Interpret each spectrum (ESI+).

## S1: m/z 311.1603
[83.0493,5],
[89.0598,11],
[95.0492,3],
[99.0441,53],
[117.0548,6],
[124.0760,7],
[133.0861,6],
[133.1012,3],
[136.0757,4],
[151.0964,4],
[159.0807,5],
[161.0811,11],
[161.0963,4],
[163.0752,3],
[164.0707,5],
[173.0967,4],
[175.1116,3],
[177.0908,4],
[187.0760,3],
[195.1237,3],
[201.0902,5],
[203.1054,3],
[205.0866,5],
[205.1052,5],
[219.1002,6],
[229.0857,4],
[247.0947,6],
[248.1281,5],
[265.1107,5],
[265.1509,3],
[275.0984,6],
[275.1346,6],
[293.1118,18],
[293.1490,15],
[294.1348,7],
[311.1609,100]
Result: Ion formula C15H23N2O5+; adduct and structure open. Confidence 0.96. Eluted at 196 s.
Peak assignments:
  311.1609: precursor
  293.1490: C15H21N2O4+ (H2O lost)
  248.1281: C14H18NO3+ (CH5NO2 lost)
  229.0857: C14H13O3+ (CH10N2O2 lost)
  205.0866: C12H13O3+
  201.0902: C13H13O2+
  195.1237: C8H19O5+
  187.0760: C12H11O2+
  177.0908: C11H13O2+
  175.1116: C12H15O+
  173.0967: C12H13O+
  164.0707: C9H10NO2+
  163.0752: C10H11O2+
  161.0963: C11H13O+
  161.0811: C7H13O4+
  159.0807: C11H11O+
  151.0964: C6H15O4+
  136.0757: C8H10NO+
  133.1012: C10H13+
  133.0861: C6H13O3+
  124.0760: C7H10NO+
  117.0548: C5H9O3+
  99.0441: C5H7O2+
  95.0492: C6H7O+
  89.0598: C4H9O2+
  83.0493: C5H7O+

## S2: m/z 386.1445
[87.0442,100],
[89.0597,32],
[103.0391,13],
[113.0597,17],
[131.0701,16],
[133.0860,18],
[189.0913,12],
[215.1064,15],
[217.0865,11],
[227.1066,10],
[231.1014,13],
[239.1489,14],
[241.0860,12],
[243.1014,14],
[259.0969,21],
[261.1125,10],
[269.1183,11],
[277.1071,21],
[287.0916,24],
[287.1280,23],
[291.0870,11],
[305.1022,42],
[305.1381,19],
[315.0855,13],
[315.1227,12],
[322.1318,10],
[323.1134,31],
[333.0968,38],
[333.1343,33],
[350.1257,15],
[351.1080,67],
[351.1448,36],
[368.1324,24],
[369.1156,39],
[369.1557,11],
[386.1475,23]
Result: Ion C17H24NO9+, likely [M+NH4]+ of C17H20O9; structure open. Confidence 0.94. Eluted at 199 s.
Peak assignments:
  386.1475: precursor
  351.1080: C17H19O8+ (H2O + NH3 lost)
  333.0968: C17H17O7+ (2 H2O + NH3 lost)
  323.1134: C16H19O7+ (CH5NO2 lost)
  315.0855: C17H15O6+ (H9NO3 lost)
  305.1022: C16H17O6+ (CH7NO3 lost)
  291.0870: C15H15O6+ (C2H9NO3 lost)
  287.0916: C16H15O5+ (CH9NO4 lost)
  277.1071: C15H17O5+
  261.1125: C15H17O4+
  259.0969: C15H15O4+
  243.1014: C15H15O3+
  241.0860: C15H13O3+
  231.1014: C14H15O3+
  227.1066: C15H15O2+
  217.0865: C13H13O3+
  215.1064: C14H15O2+
  189.0913: C12H13O2+
  133.0860: C6H13O3+
  131.0701: C6H11O3+
  113.0597: C6H9O2+
  103.0391: C4H7O3+
  89.0597: C4H9O2+
  87.0442: C4H7O2+

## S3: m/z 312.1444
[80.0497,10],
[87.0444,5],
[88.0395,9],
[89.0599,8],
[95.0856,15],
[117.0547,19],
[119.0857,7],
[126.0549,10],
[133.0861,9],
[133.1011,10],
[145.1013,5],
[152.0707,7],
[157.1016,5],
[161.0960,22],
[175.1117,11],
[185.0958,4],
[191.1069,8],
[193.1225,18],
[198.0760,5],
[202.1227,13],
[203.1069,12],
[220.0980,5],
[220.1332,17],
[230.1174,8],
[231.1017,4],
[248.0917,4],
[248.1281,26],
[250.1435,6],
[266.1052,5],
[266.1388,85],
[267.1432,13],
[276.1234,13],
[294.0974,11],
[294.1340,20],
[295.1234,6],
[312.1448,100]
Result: Ion C15H22NO6+, likely [M+H]+ of C15H21NO6; structure open. Confidence 0.98. Eluted at 205 s.
Chance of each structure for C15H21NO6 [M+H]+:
  Domoic acid, CC(=CC=CC(C)C(=O)O)C1CNC(C(=O)O)C1CC(=O)O, p=0.11
  not listed, p=0.89
Peak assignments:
  312.1448: precursor
  294.1340: C15H20NO5+ (H2O lost)
  276.1234: C15H18NO4+ (2 H2O lost)
  266.1388: C14H20NO4+ (CH2O2 lost)
  250.1435: C14H20NO3+ (CH2O3 lost)
  248.1281: C14H18NO3+ (CH2O2 + H2O lost)
  248.0917: C13H14NO4+ (C2H8O2 lost)
  231.1017: C14H15O3+ (CH7NO3 lost)
  230.1174: C14H16NO2+ (CH6O4 lost)
  220.1332: C13H18NO2+ (C2H4O4 lost)
  203.1069: C13H15O2+
  202.1227: C13H16NO+
  198.0760: C9H12NO4+
  193.1225: C12H17O2+
  191.1069: C12H15O2+
  185.0958: C13H13O+
  175.1117: C12H15O+
  161.0960: C11H13O+
  157.1016: C12H13+
  152.0707: C8H10NO2+
  145.1013: C11H13+
  133.1011: C10H13+
  133.0861: C6H13O3+
  126.0549: C6H8NO2+
  119.0857: C9H11+
  117.0547: C5H9O3+
  95.0856: C7H11+
  89.0599: C4H9O2+
  88.0395: C3H6NO2+
  87.0444: C4H7O2+
  80.0497: C5H6N+

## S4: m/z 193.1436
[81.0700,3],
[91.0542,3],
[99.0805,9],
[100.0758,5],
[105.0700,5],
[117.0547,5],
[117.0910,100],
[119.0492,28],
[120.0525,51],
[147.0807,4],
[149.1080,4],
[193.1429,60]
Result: Ion C9H21O4+, likely [M+H]+ of C9H20O4; structure open. Likely class: Organooxygen compounds. Confidence 0.97. Eluted at 206 s.
Chance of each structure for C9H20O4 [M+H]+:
  3-[3-(3-hydroxypropoxy)propoxy]propan-1-ol, OCCCOCCCOCCCO, p=0.06
  1-[2-(2-hydroxypropoxy)propoxy]propan-2-ol, CC(O)COCC(C)OCC(C)O, p=0.06
  2-[2-(2-hydroxypropoxy)propoxy]propan-1-ol, CC(O)COC(C)COC(C)CO, p=0.04
  2-[1-(2-hydroxypropoxy)propan-2-yloxy]propan-1-ol, CC(O)COCC(C)OC(C)CO, p=0.04
  not listed, p=0.80
Peak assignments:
  193.1429: precursor
  117.0910: C6H13O2+ (C3H8O2 lost)
  105.0700: C8H9+ (CH12O4 lost)
  99.0805: C6H11O+ (C3H10O3 lost)

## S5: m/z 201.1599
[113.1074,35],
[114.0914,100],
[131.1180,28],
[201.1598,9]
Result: Ion C10H21N2O2+, likely [M+H]+ of C10H20N2O2; structure open. Confidence 0.98. Eluted at 215 s.
Peak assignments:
  201.1598: precursor
  131.1180: C6H15N2O+ (C4H6O lost)
  114.0914: C6H12NO+ (C4H9NO lost)
  113.1074: C6H13N2+ (C4H8O2 lost)

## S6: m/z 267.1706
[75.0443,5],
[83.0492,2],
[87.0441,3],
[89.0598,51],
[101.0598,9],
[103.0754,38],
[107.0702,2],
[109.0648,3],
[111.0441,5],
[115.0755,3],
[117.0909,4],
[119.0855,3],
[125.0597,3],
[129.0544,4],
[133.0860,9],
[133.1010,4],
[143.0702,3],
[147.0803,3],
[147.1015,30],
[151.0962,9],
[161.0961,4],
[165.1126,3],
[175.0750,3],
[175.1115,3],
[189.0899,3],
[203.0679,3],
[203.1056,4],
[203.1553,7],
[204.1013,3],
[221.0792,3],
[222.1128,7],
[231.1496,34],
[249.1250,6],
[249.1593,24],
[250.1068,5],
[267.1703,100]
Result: Ion formula C14H23N2O3+; adduct and structure open. Confidence 0.99. Eluted at 222 s.
Peak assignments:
  267.1703: precursor
  249.1593: C14H21N2O2+ (H2O lost)
  231.1496: C14H19N2O+ (2 H2O lost)
  222.1128: C12H16NO3+ (C2H7N lost)
  204.1013: C12H14NO2+ (C2H9NO lost)
  175.1115: C12H15O+ (C2H8N2O2 lost)
  175.0750: C11H11O2+ (C3H12N2O lost)
  161.0961: C11H13O+
  147.1015: C7H15O3+
  147.0803: C10H11O+
  143.0702: C7H11O3+
  133.1010: C10H13+
  129.0544: C6H9O3+
  125.0597: C7H9O2+
  119.0855: C9H11+
  117.0909: C6H13O2+
  115.0755: C6H11O2+
  111.0441: C6H7O2+
  109.0648: C7H9O+
  107.0702: C4H11O3+
  103.0754: C5H11O2+
  101.0598: C5H9O2+
  87.0441: C4H7O2+
  83.0492: C5H7O+
  75.0443: C3H7O2+

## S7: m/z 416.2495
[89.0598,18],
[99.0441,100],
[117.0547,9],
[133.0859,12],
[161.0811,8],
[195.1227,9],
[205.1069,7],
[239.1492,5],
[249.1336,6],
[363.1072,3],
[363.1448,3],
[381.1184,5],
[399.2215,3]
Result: Ion C17H38NO10+, likely [M+NH4]+ of C17H34O10; structure open. Confidence 0.97. Eluted at 235 s.
Peak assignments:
  239.1492: C10H23O6+
  205.1069: C9H17O5+
  195.1227: C8H19O5+
  161.0811: C7H13O4+
  133.0859: C6H13O3+
  117.0547: C5H9O3+
  99.0441: C5H7O2+
  89.0598: C4H9O2+

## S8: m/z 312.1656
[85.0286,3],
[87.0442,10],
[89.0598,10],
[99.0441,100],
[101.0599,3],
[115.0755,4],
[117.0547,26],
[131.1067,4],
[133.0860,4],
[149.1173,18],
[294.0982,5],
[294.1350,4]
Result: Ion C12H26NO8+, likely [M+NH4]+ of C12H22O8; structure open. Confidence 0.96. Eluted at 235 s.
Chance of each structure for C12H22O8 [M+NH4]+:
  O=C(O)CCOCCOCCOCCOCCC(=O)O, p=0.27
  not listed, p=0.73
Peak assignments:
  149.1173: C7H17O3+
  133.0860: C6H13O3+
  117.0547: C5H9O3+
  99.0441: C5H7O2+
  89.0598: C4H9O2+
  87.0442: C4H7O2+

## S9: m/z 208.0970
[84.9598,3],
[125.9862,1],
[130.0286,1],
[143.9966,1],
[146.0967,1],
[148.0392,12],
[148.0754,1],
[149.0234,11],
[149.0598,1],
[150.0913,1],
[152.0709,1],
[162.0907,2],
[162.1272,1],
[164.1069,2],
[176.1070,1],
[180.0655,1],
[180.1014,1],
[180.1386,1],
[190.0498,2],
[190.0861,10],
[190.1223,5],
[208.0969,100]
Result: Ion C11H14NO3+, likely [M+H]+ of C11H13NO3; structure open. Likely class: Benzene and substituted derivatives. Confidence 0.95. Eluted at 237 s.
Chance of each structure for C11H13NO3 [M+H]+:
  2-(propylcarbamoyl)benzoic acid, CCCNC(=O)c1ccccc1C(=O)O, p=0.45
  not listed, p=0.55
Peak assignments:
  208.0969: precursor
  190.0861: C11H12NO2+ (H2O lost)
  180.1014: C10H14NO2+ (CO lost)
  180.0655: C9H10NO3+ (C2H4 lost)
  164.1069: C10H14NO+ (CO2 lost)
  162.0907: C10H12NO+ (CH2O2 lost)
  152.0709: C8H10NO2+ (C3H4O lost)
  150.0913: C9H12NO+ (C2H2O2 lost)
  149.0598: C9H9O2+ (C2H5NO lost)
  149.0234: C8H5O3+ (C3H9N lost)
  148.0754: C9H10NO+ (C2H4O2 lost)
  148.0392: C8H6NO2+ (C3H8O lost)
  146.0967: C10H12N+ (CH2O3 lost)

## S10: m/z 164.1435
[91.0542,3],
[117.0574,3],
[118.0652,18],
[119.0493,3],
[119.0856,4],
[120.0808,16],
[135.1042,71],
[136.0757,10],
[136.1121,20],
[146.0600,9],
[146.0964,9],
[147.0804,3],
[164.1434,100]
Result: Ion C11H18N+, likely [M+H]+ of C11H17N; structure open. Likely class: Benzene and substituted derivatives. Confidence 0.92. Eluted at 237 s.
Chance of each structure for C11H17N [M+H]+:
  N,N-diethyl-3-methylaniline, CCN(CC)c1cccc(C)c1, p=0.48
  N,N-diethyl-4-methylaniline, CCN(CC)c1ccc(C)cc1, p=0.04
  not listed, p=0.48
Peak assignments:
  164.1434: precursor
  136.1121: C9H14N+ (C2H4 lost)
  135.1042: C9H13N+•
  120.0808: C8H10N+ (C3H8 lost)
  119.0856: C9H11+ (C2H7N lost)
  91.0542: C7H7+ (C4H11N lost)

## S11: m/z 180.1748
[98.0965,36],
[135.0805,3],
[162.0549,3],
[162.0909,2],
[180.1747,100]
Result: Ion formula C12H22N+; adduct and structure open. Confidence 0.99. Eluted at 238 s.
Peak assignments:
  180.1747: precursor
  98.0965: C6H12N+ (C6H10 lost)

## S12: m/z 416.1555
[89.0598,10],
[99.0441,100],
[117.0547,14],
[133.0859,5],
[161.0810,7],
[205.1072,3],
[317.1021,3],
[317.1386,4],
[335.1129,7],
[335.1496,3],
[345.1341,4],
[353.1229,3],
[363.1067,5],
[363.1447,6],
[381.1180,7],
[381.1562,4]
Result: Ion C18H26NO10+, likely [M+NH4]+ of C18H22O10; structure open. Confidence 0.96. Eluted at 240 s.
Peak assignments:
  381.1180: C18H21O9+ (H2O + NH3 lost)
  363.1067: C18H19O8+ (2 H2O + NH3 lost)
  335.1129: C17H19O7+ (CH7NO3 lost)
  161.0810: C7H13O4+
  133.0859: C6H13O3+
  117.0547: C5H9O3+
  99.0441: C5H7O2+
  89.0598: C4H9O2+

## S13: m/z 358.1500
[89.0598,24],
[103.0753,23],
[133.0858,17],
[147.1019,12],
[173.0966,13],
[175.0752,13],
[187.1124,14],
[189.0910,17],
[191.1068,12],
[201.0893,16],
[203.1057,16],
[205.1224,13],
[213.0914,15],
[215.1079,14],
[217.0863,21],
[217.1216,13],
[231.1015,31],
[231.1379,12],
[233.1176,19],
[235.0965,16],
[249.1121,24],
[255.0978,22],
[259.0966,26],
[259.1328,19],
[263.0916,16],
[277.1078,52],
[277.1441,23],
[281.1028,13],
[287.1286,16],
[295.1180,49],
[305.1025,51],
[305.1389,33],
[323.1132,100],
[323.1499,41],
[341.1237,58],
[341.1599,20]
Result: Ion C16H24NO8+, likely [M+NH4]+ of C16H20O8; structure open. Confidence 0.98. Eluted at 242 s.
Peak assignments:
  341.1237: C16H21O8+ (NH3 lost)
  323.1132: C16H19O7+ (H2O + NH3 lost)
  305.1025: C16H17O6+ (2 H2O + NH3 lost)
  295.1180: C15H19O6+ (CH5NO2 lost)
  281.1028: C14H17O6+ (C2H7NO2 lost)
  277.1078: C15H17O5+ (CH7NO3 lost)
  263.0916: C14H15O5+ (C2H9NO3 lost)
  259.0966: C15H15O4+ (CH9NO4 lost)
  249.1121: C14H17O4+
  235.0965: C13H15O4+
  233.1176: C14H17O3+
  231.1379: C15H19O2+
  231.1015: C14H15O3+
  217.1216: C14H17O2+
  217.0863: C13H13O3+
  213.0914: C14H13O2+
  205.1224: C13H17O2+
  203.1057: C13H15O2+
  191.1068: C12H15O2+
  189.0910: C12H13O2+
  187.1124: C13H15O+
  175.0752: C11H11O2+
  173.0966: C12H13O+
  147.1019: C7H15O3+
  133.0858: C6H13O3+
  103.0753: C5H11O2+
  89.0598: C4H9O2+

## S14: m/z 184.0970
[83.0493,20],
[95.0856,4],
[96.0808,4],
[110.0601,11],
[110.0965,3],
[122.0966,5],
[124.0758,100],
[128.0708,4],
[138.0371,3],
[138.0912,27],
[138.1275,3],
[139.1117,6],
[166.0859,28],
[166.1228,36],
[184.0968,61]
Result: Ion formula C9H14NO3+; adduct and structure open. Confidence 1.00. Eluted at 244 s.
Peak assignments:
  184.0968: precursor
  166.0859: C9H12NO2+ (H2O lost)
  138.0912: C8H12NO+ (CH2O2 lost)
  124.0758: C7H10NO+ (C2H4O2 lost)
  122.0966: C8H12N+ (CH2O3 lost)
  110.0601: C6H8NO+ (C3H6O2 lost)
  83.0493: C5H7O+

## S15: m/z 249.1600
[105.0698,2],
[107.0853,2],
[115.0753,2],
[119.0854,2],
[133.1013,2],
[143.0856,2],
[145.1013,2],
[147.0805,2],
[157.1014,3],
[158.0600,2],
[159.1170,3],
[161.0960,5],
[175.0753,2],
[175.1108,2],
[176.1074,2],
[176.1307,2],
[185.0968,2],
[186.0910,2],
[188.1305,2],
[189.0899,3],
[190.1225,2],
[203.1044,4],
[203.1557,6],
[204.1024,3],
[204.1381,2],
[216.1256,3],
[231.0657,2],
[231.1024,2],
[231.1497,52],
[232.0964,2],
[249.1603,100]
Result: Ion formula C14H21N2O2+; adduct and structure open. Confidence 0.97. Eluted at 248 s.
Peak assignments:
  249.1603: precursor
  231.1497: C14H19N2O+ (H2O lost)
  204.1381: C13H18NO+ (CH3NO lost)
  204.1024: C12H14NO2+ (C2H7N lost)
  190.1225: C12H16NO+ (C2H5NO lost)
  176.1074: C11H14NO+ (C3H7NO lost)
  175.1108: C12H15O+ (C2H6N2O lost)
  161.0960: C11H13O+ (C3H8N2O lost)
  159.1170: C12H15+ (C2H6N2O2 lost)
  157.1014: C12H13+ (C2H8N2O2 lost)
  147.0805: C10H11O+
  133.1013: C10H13+
  119.0854: C9H11+
  115.0753: C6H11O2+
  105.0698: C8H9+

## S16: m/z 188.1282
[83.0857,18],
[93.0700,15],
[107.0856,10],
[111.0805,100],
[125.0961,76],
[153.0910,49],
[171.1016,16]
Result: Ion formula C9H18NO3+; adduct and structure open. Likely class: Lactones. Confidence 1.00. Eluted at 256 s.
Peak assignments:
  171.1016: C9H15O3+ (NH3 lost)
  153.0910: C9H13O2+ (H2O + NH3 lost)
  125.0961: C8H13O+ (CH5NO2 lost)
  111.0805: C7H11O+ (C2H7NO2 lost)
  107.0856: C8H11+ (CH7NO3 lost)
  93.0700: C7H9+ (C2H9NO3 lost)
  83.0857: C6H11+

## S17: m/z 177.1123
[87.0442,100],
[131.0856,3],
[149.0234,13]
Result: Ion C8H17O4+, likely [M+H]+ of C8H16O4; structure open. Confidence 0.97. Eluted at 259 s.
Chance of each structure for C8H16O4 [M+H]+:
  2-(2-ethoxyethoxy)ethyl acetate, CCOCCOCCOC(C)=O, p=0.46
  not listed, p=0.54
Peak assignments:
  87.0442: C4H7O2+ (C4H10O2 lost)

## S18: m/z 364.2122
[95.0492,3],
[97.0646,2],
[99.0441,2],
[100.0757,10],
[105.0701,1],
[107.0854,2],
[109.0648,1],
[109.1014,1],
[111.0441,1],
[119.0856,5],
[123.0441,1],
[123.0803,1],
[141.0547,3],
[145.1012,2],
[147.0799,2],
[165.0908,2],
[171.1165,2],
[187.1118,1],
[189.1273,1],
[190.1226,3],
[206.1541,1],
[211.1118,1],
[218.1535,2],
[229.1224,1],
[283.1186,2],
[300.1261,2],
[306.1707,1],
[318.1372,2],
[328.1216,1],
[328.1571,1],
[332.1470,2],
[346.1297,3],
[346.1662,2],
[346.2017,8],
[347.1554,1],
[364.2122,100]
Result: Ion formula C20H30NO5+; adduct and structure open. Confidence 0.98. Eluted at 262 s.
Peak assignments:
  364.2122: precursor
  346.2017: C20H28NO4+ (H2O lost)
  306.1707: C17H24NO4+ (C3H6O lost)
  229.1224: C15H17O2+
  218.1535: C14H20NO+
  206.1541: C13H20NO+
  190.1226: C12H16NO+
  189.1273: C13H17O+
  187.1118: C13H15O+
  171.1165: C13H15+
  165.0908: C10H13O2+
  147.0799: C10H11O+
  145.1012: C11H13+
  141.0547: C7H9O3+
  123.0803: C8H11O+
  123.0441: C7H7O2+
  119.0856: C9H11+
  111.0441: C6H7O2+
  109.1014: C8H13+
  109.0648: C7H9O+
  107.0854: C8H11+
  105.0701: C8H9+
  100.0757: C5H10NO+
  99.0441: C5H7O2+
  97.0646: C6H9O+
  95.0492: C6H7O+

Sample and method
Source given for the study: environmental samples
Acquired on: Q Exactive
Preparation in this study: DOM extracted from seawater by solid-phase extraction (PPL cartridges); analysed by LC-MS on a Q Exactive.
Extract: solid-phase extraction (PPL)
Method: Q Exactive LC-MS
Setting: coral reef
Material: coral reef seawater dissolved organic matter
Project: DOM - Curacao Coral Reef
MassIVE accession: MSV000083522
